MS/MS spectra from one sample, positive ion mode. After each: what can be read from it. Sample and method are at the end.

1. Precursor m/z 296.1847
++++, above 70% of base peak: [233.1166 [C14H17O3+ (loss of C2H9NO)]]
+++, 30-70%: [251.1268 [C14H19O4+ (loss of C2H7N)]]
++, 10-30%: [74.0963; 81.0697 [C6H9+]; 145.1008 [C11H13+]; 147.0800 [C10H11O+]; 173.0956; 179.0698 [C10H11O3+]; 187.1112 [C13H15O+]; 191.1061 [C12H15O2+]; 205.1217 [C13H17O2+ (loss of C3H9NO2)]]
+, below 10%: [95.0852 [C7H11+]; 99.0801 [C6H11O+]; 103.0128; 109.1010 [C8H13+]; 123.1165 [C9H15+]; 139.0387 [C7H7O3+]; 171.0799; 175.0750; 221.0804; 234.1201; 296.1859 [C16H26NO4+ precursor]]
Ion C16H26NO4+, likely [M+NH4]+ of C16H22O4; structure open. Retention time: 209 s.

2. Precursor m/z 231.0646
++++, above 70% of base peak: [157.0643 [C11H9O+ (loss of C2H2O3)]; 185.0591 [C12H9O2+ (loss of CH2O2)]]
+++, 30-70%: [231.0642 [C13H11O4+ precursor]]
++, 10-30%: [159.0435 [C10H7O2+ (loss of C3H4O2)]; 203.0696 [C12H11O3+ (loss of CO)]]
+, below 10%: [91.0539; 113.0593; 128.0615; 129.0695 [C10H9+]; 131.0852; 141.0693 [C11H9+ (loss of C2H2O4)]; 149.0957; 158.0676; 159.0797 [C11H11O+ (loss of C2O3)]; 175.0747; 177.0905; 186.0625; 187.0748 [C12H11O2+ (loss of CO2)]; 195.1008; 213.0537; 213.1124; 226.0856]
The ion is C13H11O4+. Retention time: 202 s.

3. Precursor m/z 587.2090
++++, above 70% of base peak: [223.0958 [C12H15O4+]; 305.0986 [C14H18NaO6+]]
+++, 30-70%: [245.0777 [C12H14NaO4+]]
++, 10-30%: [163.0747 [C10H11O2+]; 187.0750 [C12H11O2+]; 191.0696 [C11H11O3+]; 205.0854 [C12H13O3+]; 209.1167 [C12H17O3+]; 227.1272 [C12H19O4+]]
+, below 10%: [135.0798 [C9H11O+]; 147.0799 [C10H11O+]; 161.0959 [C11H13O+]; 167.0695; 173.0592 [C11H9O2+]; 177.0901 [C11H13O2+]; 181.0855 [C10H13O3+]; 201.0881 [C11H14NaO2+]; 224.0988; 246.0806; 291.0515; 306.1017; 481.1525]
The ion is C28H36NaO12+. Retention time: 216 s.

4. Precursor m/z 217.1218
++++, above 70% of base peak: [171.1163 [C13H15+ (loss of CH2O2)]; 217.1216 [C14H17O2+ precursor]]
+++, 30-70%: [91.0540 [C7H7+]; 93.0696 [C7H9+]; 117.0695 [C9H9+]; 129.0695 [C10H9+ (loss of C4H8O2)]; 131.0852 [C10H11+ (loss of C4H6O2)]; 143.0852 [C11H11+ (loss of C3H6O2)]; 157.1007 [C12H13+ (loss of C2H4O2)]; 199.1113 [C14H15O+ (loss of H2O)]]
++, 10-30%: [55.0544 [C4H7+]; 67.0542 [C5H7+]; 79.0540 [C6H7+]; 81.0697 [C6H9+]; 105.0696 [C8H9+]; 119.0853 [C9H11+ (loss of C5H6O2)]; 132.0934 [C10H12+•]; 145.1008 [C11H13+ (loss of C3H4O2)]; 157.0644 [C11H9O+ (loss of C3H8O)]; 161.0592 [C10H9O2+ (loss of C4H8)]; 175.0748 [C11H11O2+ (loss of C3H6)]; 189.1270 [C13H17O+ (loss of CO)]]
The ion is C14H17O2+. Retention time: 223 s.

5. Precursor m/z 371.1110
++++, above 70% of base peak: [291.0644 [C18H11O4+ (loss of C2H8O3)]; 299.0692 [C20H11O3+ (loss of H8O4)]; 317.0797 [C20H13O4+ (loss of 3 H2O)]]
+++, 30-70%: [309.0748 [C18H13O5+ (loss of C2H6O2)]; 335.0902 [C20H15O5+ (loss of 2 H2O)]; 371.1115 [C20H19O7+ precursor]]
++, 10-30%: [81.0697 [C6H9+]; 111.0438 [C6H7O2+]; 129.0544 [C6H9O3+]; 147.0649 [C6H11O4+]; 263.0693 [C17H11O3+]; 265.0847 [C17H13O3+]; 275.0695 [C18H11O3+ (loss of C2H8O4)]; 289.0850 [C19H13O3+ (loss of CH6O4)]; 292.0683; 293.0797 [C18H13O4+ (loss of C2H6O3)]; 300.0749; 318.0833; 353.1021 [C20H17O6+ (loss of H2O)]]
+, below 10%: [176.0337; 223.0953 [C12H15O4+]; 307.0954 [C19H15O4+ (loss of CH2O2 + H2O)]]
Ion C20H19O7+, likely [M+H]+ of C20H18O7; structure open. Retention time: 211 s.

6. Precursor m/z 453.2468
++++, above 70% of base peak: [209.1167 [C12H17O3+]; 227.1271 [C12H19O4+]]
++, 10-30%: [139.0386 [C7H7O3+]; 167.0698 [C9H11O3+]]
+, below 10%: [139.0749 [C8H11O2+]; 168.0765; 181.1215; 210.1200; 228.1304]
The ion is C24H37O8+. Retention time: 216 s.

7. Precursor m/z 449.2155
++++, above 70% of base peak: [225.1115 [C12H17O4+]]
++, 10-30%: [107.0489 [C7H7O+]; 113.0593 [C6H9O2+]]
+, below 10%: [81.0696; 105.0699; 109.0645; 123.0801; 133.0645; 139.0750; 151.0745; 165.0903 [C10H13O2+]; 167.0695; 168.1011; 179.1066; 194.0805; 207.1011 [C12H15O3+]; 226.1149; 229.0741; 247.0837; 267.0963]
The ion is C24H33O8+. Retention time: 225 s.

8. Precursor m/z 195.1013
++++, above 70% of base peak: [149.0957 [C10H13O+ (loss of CH2O2)]]
+++, 30-70%: [121.1009]
++, 10-30%: [93.0697 [C7H9+]; 121.0645 [C8H9O+ (loss of C3H6O2)]; 131.0852 [C10H11+ (loss of CH2O2 + H2O)]]
+, below 10%: [69.0334; 79.0540; 91.0540 [C7H7+]; 105.0696 [C8H9+ (loss of C3H6O3)]; 107.0853 [C8H11+ (loss of C3H4O3)]; 111.0801 [C7H11O+ (loss of C4H4O2)]; 113.0594 [C6H9O2+ (loss of C5H6O)]; 122.1042; 123.0801; 133.1008; 135.0801 [C9H11O+ (loss of C2H4O2)]; 150.0999; 163.0748; 177.0904 [C11H13O2+ (loss of H2O)]; 178.0855; 195.0994 [C11H15O3+ precursor]]
The ion is C11H15O3+. Retention time: 234 s.

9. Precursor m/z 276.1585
++++, above 70% of base peak: [276.1587 [C16H22NO3+ precursor]]
+++, 30-70%: [60.0445 [C2H6NO+]; 91.0540 [C7H7+]; 95.0853 [C7H11+]; 113.0594 [C6H9O2+]; 117.0695 [C9H9+]; 234.1481 [C14H20NO2+ (loss of C2H2O)]]
++, 10-30%: [81.0697 [C6H9+]; 105.0696 [C8H9+]; 131.0852 [C10H11+]; 171.1162 [C13H15+]; 181.1006 [C14H13+ (loss of C2H9NO3)]; 188.1429 [C13H18N+ (loss of C3H4O3)]; 189.1270 [C13H17O+ (loss of C3H5NO2)]; 199.1111 [C14H15O+ (loss of C2H7NO2)]; 215.1268; 216.1377 [C14H18NO+ (loss of C2H4O2)]; 217.1218 [C14H17O2+ (loss of C2H5NO)]; 230.1531 [C15H20NO+ (loss of CH2O2)]; 231.0645; 259.0595; 259.1528]
The ion is C16H22NO3+. Retention time: 228 s.

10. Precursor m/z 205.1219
++++, above 70% of base peak: [147.0800 [C10H11O+ (loss of C3H6O)]]
+++, 30-70%: [145.0838; 145.1008 [C11H13+ (loss of C2H4O2)]; 177.0905 [C11H13O2+ (loss of C2H4)]; 205.1214 [C13H17O2+ precursor]]
++, 10-30%: [119.0852 [C9H11+ (loss of C4H6O2)]; 144.0805; 162.1033 [C11H14O+•]; 163.1112 [C11H15O+ (loss of C2H2O)]; 187.1111 [C13H15O+ (loss of H2O)]]
+, below 10%: [91.0540; 95.0489; 105.0696 [C8H9+]; 117.0696 [C9H9+ (loss of C4H8O2)]; 129.0697; 131.0851 [C10H11+ (loss of C3H6O2)]; 135.0802; 145.0659; 148.0834; 159.0800; 159.1163 [C12H15+ (loss of CH2O2)]; 188.0337]
The ion is C13H17O2+. Retention time: 208 s.

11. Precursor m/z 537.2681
++++, above 70% of base peak: [269.1376 [C14H21O5+]]
++, 10-30%: [209.1166 [C12H17O3+]; 225.1114 [C12H17O4+]; 251.1271 [C14H19O4+]]
+, below 10%: [111.0801; 113.0594 [C6H9O2+]; 139.0749; 141.0542 [C7H9O3+]; 147.0799; 165.0905; 167.0697; 179.1060; 181.0854 [C10H13O3+]; 192.0774; 207.1011 [C12H15O3+]; 224.1035; 233.1168; 270.1410]
The ion is C28H41O10+. Likely class: Pyrans. Retention time: 218 s.

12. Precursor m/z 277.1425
++++, above 70% of base peak: [217.1216 [C14H17O2+ (loss of C2H4O2)]]
+++, 30-70%: [91.0539 [C7H7+]; 93.0696 [C7H9+]; 117.0695 [C9H9+]; 129.0695 [C10H9+]; 131.0852 [C10H11+]; 143.0852 [C11H11+]; 147.0436 [C9H7O2+]; 157.0644 [C11H9O+]; 158.0722 [C11H10O+•]; 171.1162 [C13H15+]; 189.1269 [C13H17O+ (loss of C3H4O3)]; 201.0904 [C13H13O2+ (loss of C3H8O2)]; 231.0647; 245.0798; 259.0591; 277.1401 [C16H21O4+ precursor]]
++, 10-30%: [105.0696 [C8H9+]; 173.0956 [C12H13O+]; 175.0749 [C11H11O2+]; 199.0748 [C13H11O2+ (loss of C3H10O2)]; 199.1113 [C14H15O+ (loss of C2H6O3)]]
The ion is C16H21O4+. Retention time: 231 s.

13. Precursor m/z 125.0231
++++, above 70% of base peak: [79.0177 [C5H3O+ (loss of CH2O2)]; 125.0230 [C6H5O3+ precursor]]
+++, 30-70%: [97.0282 [C5H5O2+ (loss of CO)]]
++, 10-30%: [69.0334 [C4H5O+ (loss of C2O2)]]
+, below 10%: [53.0388; 80.0210; 81.0333; 98.0315]
The ion is C6H5O3+. Retention time: 242 s.

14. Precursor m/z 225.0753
++++, above 70% of base peak: [225.0750 [C11H13O5+ precursor]]
++, 10-30%: [163.0748 [C10H11O2+ (loss of CH2O3)]; 207.0646 [C11H11O4+ (loss of H2O)]]
+, below 10%: [79.0541 [C6H7+]; 91.0540 [C7H7+]; 105.0332 [C7H5O+]; 105.0696 [C8H9+]; 113.0229 [C5H5O3+]; 113.0594 [C6H9O2+]; 119.0488 [C8H7O+]; 123.0800 [C8H11O+]; 131.0488 [C9H7O+ (loss of C2H6O4)]; 135.0800 [C9H11O+ (loss of C2H2O4)]; 147.0436 [C9H7O2+ (loss of C2H6O3)]; 148.0516; 151.0749 [C9H11O2+ (loss of C2H2O3)]; 175.0385 [C10H7O3+ (loss of CH6O2)]; 177.0541 [C10H9O3+ (loss of CH4O2)]; 179.0697 [C10H11O3+ (loss of CH2O2)]; 182.0891; 193.0490 [C10H9O4+ (loss of CH4O)]; 208.0679]
Ion C11H13O5+, likely [M+H]+ of C11H12O5; structure open. Retention time: 216 s.
Candidates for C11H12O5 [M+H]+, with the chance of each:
- Multiforisin A, CC=Cc1oc(=O)c(CO)c(OC)c1C=O (27%)
- Erinaceolactone F, COc1cc2c(c(O)c1CCO)COC2=O (13%)
- none of these (60%)

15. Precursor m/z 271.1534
++++, above 70% of base peak: [169.0854 [C9H13O3+]; 181.0853 [C10H13O3+ (loss of C4H10O2)]]
+++, 30-70%: [253.1426 [C14H21O4+ (loss of H2O)]]
++, 10-30%: [85.0645 [C5H9O+]; 149.0593 [C9H9O2+]; 153.0905 [C9H13O2+]; 177.0905 [C11H13O2+ (loss of C3H10O3)]; 217.1217 [C14H17O2+ (loss of 3 H2O)]; 235.1321 [C14H19O3+ (loss of 2 H2O)]; 271.1523 [C14H23O5+ precursor]]
+, below 10%: [113.0957 [C7H13O+]; 125.0958 [C8H13O+]; 131.0851 [C10H11+]; 137.0593 [C8H9O2+]; 139.0385 [C7H7O3+]; 139.0751 [C8H11O2+]; 141.0906 [C8H13O2+]; 165.0885; 167.0697 [C9H11O3+]; 182.0888; 193.1216 [C12H17O2+ (loss of C2H6O3)]; 254.1460]
The ion is C14H23O5+. Retention time: 202 s.

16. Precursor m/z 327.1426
++++, above 70% of base peak: [267.1220 [C14H19O5+ (loss of C2H4O2)]]
+++, 30-70%: [139.0386 [C7H7O3+]; 237.1114 [C13H17O4+ (loss of C3H6O3)]]
++, 10-30%: [207.1010 [C12H15O3+]; 219.1009 [C13H15O3+]; 231.1009 [C14H15O3+ (loss of C2H8O4)]; 249.1115 [C14H17O4+ (loss of C2H6O3)]; 309.1326 [C16H21O6+ (loss of H2O)]]
+, below 10%: [83.0489 [C5H7O+]; 95.0853 [C7H11+]; 121.1009; 141.0543; 147.0802; 165.0904; 181.0855 [C10H13O3+]; 191.1063; 205.0853 [C12H13O3+]; 208.1077; 221.1168; 268.1252; 287.0882; 327.1417 [C16H23O7+ precursor]]
Ion C16H23O7+, likely [M+H]+ of C16H22O7; structure open. Retention time: 226 s.

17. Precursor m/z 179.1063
++++, above 70% of base peak: [151.1114 [C10H15O+ (loss of CO)]; 179.1062 [C11H15O2+ precursor]]
+++, 30-70%: [81.0697 [C6H9+ (loss of C5H6O2)]; 109.0282 [C6H5O2+ (loss of C5H10)]; 109.0645 [C7H9O+ (loss of C4H6O)]; 120.0442; 123.1165 [C9H15+ (loss of C2O2)]; 133.1008; 137.0594 [C8H9O2+ (loss of C3H6)]]
++, 10-30%: [56.9650; 91.0540 [C7H7+ (loss of C4H8O2)]; 93.0697 [C7H9+ (loss of C4H6O2)]; 95.0489 [C6H7O+ (loss of C5H8O)]; 95.0853 [C7H11+ (loss of C4H4O2)]; 105.0696 [C8H9+ (loss of C3H6O2)]; 107.0853 [C8H11+ (loss of C3H4O2)]; 109.1009 [C8H13+ (loss of C3H2O2)]; 119.0489 [C8H7O+ (loss of C3H8O)]; 119.0852 [C9H11+ (loss of C2H4O2)]; 133.0645 [C9H9O+ (loss of C2H6O)]; 161.0593; 161.0956 [C11H13O+ (loss of H2O)]]
The ion is C11H15O2+. Retention time: 241 s.

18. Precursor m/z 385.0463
++++, above 70% of base peak: [183.0649; 367.0360 [C20H12ClO5+ (loss of H2O)]]
+++, 30-70%: [339.0406 [C19H12ClO4+ (loss of CH2O2)]; 385.0474 [C20H14ClO6+ precursor]]
++, 10-30%: [81.0698; 95.0851; 107.0488 [C7H7O+]; 139.0386 [C7H7O3+]; 147.1162; 197.0804; 211.1443; 259.1300; 275.1247; 277.1404; 321.0314 [C19H10ClO3+ (loss of CH2O2 + H2O)]; 331.0592 [C20H11O5+ (loss of H3ClO)]; 338.0319 [C19H11ClO4+•]; 349.0243 [C20H10ClO4+ (loss of 2 H2O)]; 367.1161; 368.0388]
+, below 10%: [175.1108; 325.0255 [C18H10ClO4+ (loss of C2H4O2)]]
The ion is C20H14ClO6+. Retention time: 233 s.

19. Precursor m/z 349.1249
++++, above 70% of base peak: [223.0959 [C12H15O4+]]
+++, 30-70%: [161.0956 [C11H13O+]; 163.0748 [C10H11O2+]; 187.0749 [C12H11O2+]; 205.0853 [C12H13O3+]; 267.1219 [C14H19O5+ (loss of C2H3NaO2)]; 289.1037 [C14H18NaO5+ (loss of C2H4O2)]; 349.1255 [C16H22NaO7+ precursor]]
++, 10-30%: [97.0394; 147.0800 [C10H11O+]; 173.0592 [C11H9O2+]; 177.0903 [C11H13O2+]; 191.0697 [C11H11O3+]; 201.0881 [C11H14NaO2+]; 207.1010 [C12H15O3+]; 245.0779 [C12H14NaO4+]; 245.1142 [C13H18NaO3+]]
+, below 10%: [105.0695 [C8H9+]; 135.0801 [C9H11O+]; 155.0334 [C7H7O4+]; 179.1062 [C11H15O2+]; 249.1109 [C14H17O4+]]
Ion C16H22NaO7+, likely [M+Na]+ of C16H22O7; structure open. Retention time: 211 s.

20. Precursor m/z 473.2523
++++, above 70% of base peak: [437.2304 [C27H33O5+ (loss of 2 H2O)]]
+++, 30-70%: [419.2199 [C27H31O4+ (loss of 3 H2O)]; 455.2410 [C27H35O6+ (loss of H2O)]; 473.2515 [C27H37O7+ precursor]]
++, 10-30%: [85.0645 [C5H9O+]; 95.0853 [C7H11+]; 107.0488 [C7H7O+]; 109.0644 [C7H9O+]; 121.0644 [C8H9O+]; 123.0800 [C8H11O+]; 147.0800 [C10H11O+]; 159.0800 [C11H11O+]; 161.0956 [C11H13O+]; 173.0957 [C12H13O+]; 175.0748 [C11H11O2+]; 189.0905 [C12H13O2+]; 323.1634 [C21H23O3+]; 341.1735 [C21H25O4+]; 397.1992 [C24H29O5+ (loss of C3H8O2)]; 401.2099 [C27H29O3+ (loss of H8O4)]; 438.2333; 456.2430]
The ion is C27H37O7+. Retention time: 231 s.

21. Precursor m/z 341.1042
++++, above 70% of base peak: [107.0489 [C7H7O+]]
+++, 30-70%: [191.1062 [C12H15O2+]; 295.0988 [C15H19O4S+ (loss of CH2O2)]; 341.1059 [C16H21O6S+ precursor]]
++, 10-30%: [69.0698 [C5H9+]; 74.0962; 121.0280 [C7H5O2+]; 139.0387 [C7H7O3+]; 151.0385 [C8H7O3+]; 203.1061 [C13H15O2+]; 231.1011 [C14H15O3+]; 249.1131; 323.0927 [C16H19O5S+ (loss of H2O)]]
+, below 10%: [81.0696 [C6H9+]; 83.0490 [C5H7O+]; 95.0852 [C7H11+]; 97.0645 [C6H9O+]; 147.1164; 197.0266 [C9H9O3S+]; 223.0958 [C12H15O4+]; 277.0877 [C15H17O3S+ (loss of CH2O2 + H2O)]; 301.0676]
Ion formula probably C16H21O6S+. Retention time: 212 s.

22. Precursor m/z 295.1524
++++, above 70% of base peak: [121.0644 [C8H9O+]; 137.0594 [C8H9O2+]; 295.1531 [C16H23O5+ precursor]]
+++, 30-70%: [109.0645 [C7H9O+]; 149.0593 [C9H9O2+]; 259.1326 [C16H19O3+ (loss of 2 H2O)]]
++, 10-30%: [79.0540 [C6H7+]; 81.0697 [C6H9+]; 93.0696 [C7H9+]; 107.0488 [C7H7O+]; 147.0800 [C10H11O+]; 163.0747 [C10H11O2+]; 167.0698 [C9H11O3+]; 175.0749 [C11H11O2+]; 241.1216 [C16H17O2+ (loss of 3 H2O)]; 277.1432 [C16H21O4+ (loss of H2O)]]
+, below 10%: [105.0695 [C8H9+]; 123.0801 [C8H11O+]; 183.0647 [C9H11O4+]; 213.1269 [C15H17O+ (loss of CH6O4)]; 258.0836; 259.0940]
Ion C16H23O5+, likely [M+H]+ of C16H22O5; structure open. Retention time: 215 s.

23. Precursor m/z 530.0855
++++, above 70% of base peak: [221.0802; 530.0856 [C18H15F3N7O9+ precursor]]
+++, 30-70%: [345.0043; 415.0096]
++, 10-30%: [111.0437 [C6H7O2+]; 304.9730; 309.0043; 455.0404; 472.0435 [C15H9F3N7O8+ (loss of C3H6O)]; 513.0822 [C18H14F3N7O8+•]]
+, below 10%: [69.0334 [C4H5O+]; 252.9785; 270.9890 [C7H5F2O9+]; 278.9940; 293.0098; 358.0121; 363.0148; 416.0125; 432.0118; 439.0090; 495.0716; 512.0753 [C18H13F3N7O8+ (loss of H2O)]]
Formula only (level 4): C18H14F3N7O9, [M+H]+. Retention time: 206 s.

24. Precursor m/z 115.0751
++++, above 70% of base peak: [69.0698 [C5H9+ (loss of CH2O2)]]
++, 10-30%: [73.0646 [C4H9O+ (loss of C2H2O)]]
+, below 10%: [55.0544; 57.0700 [C4H9+ (loss of C2H2O2)]; 70.0650; 70.0731; 72.0806; 79.0540; 97.0645 [C6H9O+ (loss of H2O)]; 98.0960; 115.0751 [C6H11O2+ precursor]]
Ion C6H11O2+, likely [M+H]+ of C6H10O2; structure open. Likely class: Lactones. Retention time: 230 s.
Candidates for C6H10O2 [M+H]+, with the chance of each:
- Caprolactone, O=C1CCCCCO1 (16%)
- 5-Hexanolide, CC1CCCC(=O)O1 (5%)
- Gamma-Caprolactone, CCC1CCC(=O)O1 (4%)
- none of these (75%)

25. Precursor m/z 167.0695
++++, above 70% of base peak: [111.0800 [C7H11O+ (loss of C2O2)]; 139.0749 [C8H11O2+ (loss of CO)]; 167.0697 [C9H11O3+ precursor]]
+++, 30-70%: [79.0540 [C6H7+ (loss of C3H4O3)]]
++, 10-30%: [81.0696 [C6H9+ (loss of C3H2O3)]; 107.0488 [C7H7O+ (loss of C2H4O2)]; 107.0852; 108.0567]
+, below 10%: [67.0541 [C5H7+]; 71.0490; 84.9594; 91.0539; 93.0696; 97.0645 [C6H9O+ (loss of C3H2O2)]; 112.0834; 121.0644 [C8H9O+ (loss of CH2O2)]; 123.0800 [C8H11O+ (loss of CO2)]; 125.0593 [C7H9O2+ (loss of C2H2O)]; 135.0437; 140.0778; 149.0956; 153.0541]
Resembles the [M+H]+ spectrum of 4-Methylcatechol (Cc1ccc(O)c(O)c1, m/z 125.0597); the precursor differs by +C2H2O. Likely C9H10O3, observed as [M+H]+. The scaffold is a hypothesis. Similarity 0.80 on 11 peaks. Possibly an in-source product of scan 22. Retention time: 215 s.

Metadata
Organism: Alternaria
Instrument: Q Exactive
Study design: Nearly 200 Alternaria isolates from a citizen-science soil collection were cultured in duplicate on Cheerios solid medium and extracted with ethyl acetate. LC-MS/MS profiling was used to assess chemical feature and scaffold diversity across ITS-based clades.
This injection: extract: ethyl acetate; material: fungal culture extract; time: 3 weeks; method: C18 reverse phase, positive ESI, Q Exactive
Title: Chemical and Genetic Fungal Diversity
Keywords: LCMS, ALTERNARIA
